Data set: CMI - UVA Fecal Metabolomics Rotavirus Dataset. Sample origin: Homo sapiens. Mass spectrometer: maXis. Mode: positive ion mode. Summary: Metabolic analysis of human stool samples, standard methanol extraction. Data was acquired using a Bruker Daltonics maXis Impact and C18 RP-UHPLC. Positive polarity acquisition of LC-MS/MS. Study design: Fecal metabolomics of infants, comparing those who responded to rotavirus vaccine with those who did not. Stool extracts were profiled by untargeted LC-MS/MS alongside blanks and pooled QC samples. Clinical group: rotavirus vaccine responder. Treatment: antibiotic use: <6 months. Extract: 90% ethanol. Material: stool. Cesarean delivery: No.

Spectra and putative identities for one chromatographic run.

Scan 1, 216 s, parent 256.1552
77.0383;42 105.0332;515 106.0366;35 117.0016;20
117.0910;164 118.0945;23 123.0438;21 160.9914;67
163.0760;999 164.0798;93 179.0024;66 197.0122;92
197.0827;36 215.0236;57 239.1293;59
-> Likely formula C13H18O4 ([M+NH4]+, ion C13H22NO4+). Likely class: Benzene and substituted derivatives. Confidence 1.00.
Peaks:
- 77.0383 C6H5+ (C7H17NO4 lost)
- 105.0332 C7H5O+ (C6H17NO3 lost)
- 117.0910 C6H13O2+ (C7H9NO2 lost)
- 163.0760 C10H11O2+ (C3H11NO2 lost)
Ranked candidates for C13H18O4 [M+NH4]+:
- 1-(2-hydroxypropoxy)propan-2-yl benzoate, CC(O)COCC(C)OC(=O)c1ccccc1 0.28
- 1-(1-hydroxypropan-2-yloxy)propan-2-yl benzoate, CC(CO)OCC(C)OC(=O)c1ccccc1 0.09
- 2-(2-hydroxypropoxy)propyl benzoate, CC(O)COC(C)COC(=O)c1ccccc1 0.07
- 2-(1-hydroxypropan-2-yloxy)propyl benzoate, CC(CO)OC(C)COC(=O)c1ccccc1 0.03
- something else 0.53

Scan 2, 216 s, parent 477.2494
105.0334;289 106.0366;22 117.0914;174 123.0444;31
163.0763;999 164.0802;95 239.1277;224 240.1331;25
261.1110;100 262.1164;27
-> Ion formula C26H37O8+; adduct and structure open. Likely class: Benzene and substituted derivatives. Confidence 0.99.
Peaks:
- 105.0334 C7H5O+
- 117.0914 C6H13O2+
- 163.0763 C10H11O2+
- 239.1277 C13H19O4+
Ranked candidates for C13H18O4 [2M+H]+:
- 1-(2-hydroxypropoxy)propan-2-yl benzoate, CC(O)COCC(C)OC(=O)c1ccccc1 0.30
- 3-(3-hydroxypropoxy)propyl benzoate, O=C(OCCCOCCCO)c1ccccc1 0.12
- 1-(1-hydroxypropan-2-yloxy)propan-2-yl benzoate, CC(CO)OCC(C)OC(=O)c1ccccc1 0.08
- 2-(2-hydroxypropoxy)propyl benzoate, CC(O)COC(C)COC(=O)c1ccccc1 0.07
- something else 0.43

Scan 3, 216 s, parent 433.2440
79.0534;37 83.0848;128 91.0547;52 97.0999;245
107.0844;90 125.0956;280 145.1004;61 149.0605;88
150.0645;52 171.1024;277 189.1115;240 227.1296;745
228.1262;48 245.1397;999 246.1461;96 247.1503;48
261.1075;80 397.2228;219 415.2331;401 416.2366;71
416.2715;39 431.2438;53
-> Ion formula probably C21H37O9+.
Peaks:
- 83.0848 C6H11+
- 91.0547 C7H7+
- 125.0956 C8H13O+
- 145.1004 C11H13+
- 149.0605 C9H9O2+
- 171.1024 C9H15O3+
- 189.1115 C9H17O4+
- 245.1397 C12H21O5+ (C9H16O4 lost)
- 397.2228 C21H33O7+ (2 H2O lost)
- 415.2331 C21H35O8+ (H2O lost)

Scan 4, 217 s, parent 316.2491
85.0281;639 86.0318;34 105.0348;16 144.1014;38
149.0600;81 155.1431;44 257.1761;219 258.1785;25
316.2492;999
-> [M+H]+ of CAR 10:0, C17H33NO4 (rule-based lipid annotation). The spectrum gives chain length, not branching or attachment site.
Peaks:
- 85.0281 C4H5O2+
- 144.1014 C7H14NO2+ (C10H20O2 lost)
- 149.0600 C9H9O2+ (C8H25NO2 lost)
- 155.1431 C10H19O+ (C7H15NO3 lost)
- 257.1761 C14H25O4+ (C3H9N lost)
- 316.2492 C17H34NO4+ (precursor)

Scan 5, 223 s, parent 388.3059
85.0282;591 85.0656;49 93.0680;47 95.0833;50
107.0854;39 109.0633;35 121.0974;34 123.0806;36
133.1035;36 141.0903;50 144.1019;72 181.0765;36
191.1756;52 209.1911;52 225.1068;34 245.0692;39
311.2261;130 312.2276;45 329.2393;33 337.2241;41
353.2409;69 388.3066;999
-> Lipid: CAR 14:0;O (C21H41NO5, [M+H]+). Only the carbons, unsaturation and extra oxygens of the chain are known.
Peaks:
- 85.0282 C4H5O2+
- 85.0656 C5H9O+
- 107.0854 C8H11+
- 123.0806 C8H11O+
- 141.0903 C8H13O2+
- 144.1019 C7H14NO2+
- 209.1911 C14H25O+ (C7H17NO4 lost)
- 388.3066 C21H42NO5+ (precursor)

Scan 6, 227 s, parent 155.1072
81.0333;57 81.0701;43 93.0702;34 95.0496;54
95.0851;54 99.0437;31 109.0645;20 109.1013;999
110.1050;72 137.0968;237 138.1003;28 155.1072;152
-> Ion formula C9H15O2+; adduct and structure open. Confidence 1.00.
Peaks:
- 81.0333 C5H5O+ (C4H10O lost)
- 81.0701 C6H9+ (C3H6O2 lost)
- 95.0496 C6H7O+ (C3H8O lost)
- 95.0851 C7H11+ (C2H4O2 lost)
- 109.1013 C8H13+ (CH2O2 lost)
- 137.0968 C9H13O+ (H2O lost)
- 155.1072 C9H15O2+ (precursor)

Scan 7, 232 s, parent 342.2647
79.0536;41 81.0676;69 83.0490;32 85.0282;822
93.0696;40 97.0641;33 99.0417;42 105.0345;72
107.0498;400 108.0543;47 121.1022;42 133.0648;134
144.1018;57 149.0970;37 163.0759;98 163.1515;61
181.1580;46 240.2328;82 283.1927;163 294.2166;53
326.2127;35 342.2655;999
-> acylcarnitine; CAR 12:1; C19H35NO4; [M+H]+. Double-bond position and branching are not determined.
Peaks:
- 79.0536 C6H7+
- 85.0282 C4H5O2+
- 93.0696 C7H9+
- 97.0641 C6H9O+
- 105.0345 C7H5O+
- 107.0498 C7H7O+
- 121.1022 C9H13+
- 133.0648 C9H9O+
- 144.1018 C7H14NO2+ (C12H22O2 lost)
- 149.0970 C10H13O+ (C9H23NO3 lost)
- 163.0759 C10H11O2+ (C9H25NO2 lost)
- 181.1580 C12H21O+ (C7H15NO3 lost)
- 240.2328 C15H30NO+ (C4H6O3 lost)
- 342.2655 C19H36NO4+ (precursor)

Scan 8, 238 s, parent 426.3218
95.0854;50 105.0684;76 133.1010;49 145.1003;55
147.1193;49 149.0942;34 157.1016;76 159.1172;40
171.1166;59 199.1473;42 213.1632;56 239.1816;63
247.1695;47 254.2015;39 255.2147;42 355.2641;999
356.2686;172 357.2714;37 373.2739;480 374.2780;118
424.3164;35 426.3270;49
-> Putatively cholic acid (C24H40O5, [M+NH4]+): CC(CCC(=O)O)C1CCC2C3C(O)CC4CC(O)CCC4(C)C3CC(O)C12C. Compound class: Steroids and steroid derivatives.
Peaks:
- 95.0854 C7H11+
- 133.1010 C10H13+
- 145.1003 C11H13+
- 157.1016 C12H13+
- 159.1172 C12H15+
- 171.1166 C13H15+
- 199.1473 C15H19+
- 213.1632 C16H21+
- 355.2641 C24H35O2+ (H9NO3 lost)
- 373.2739 C24H37O3+ (2 H2O + NH3 lost)
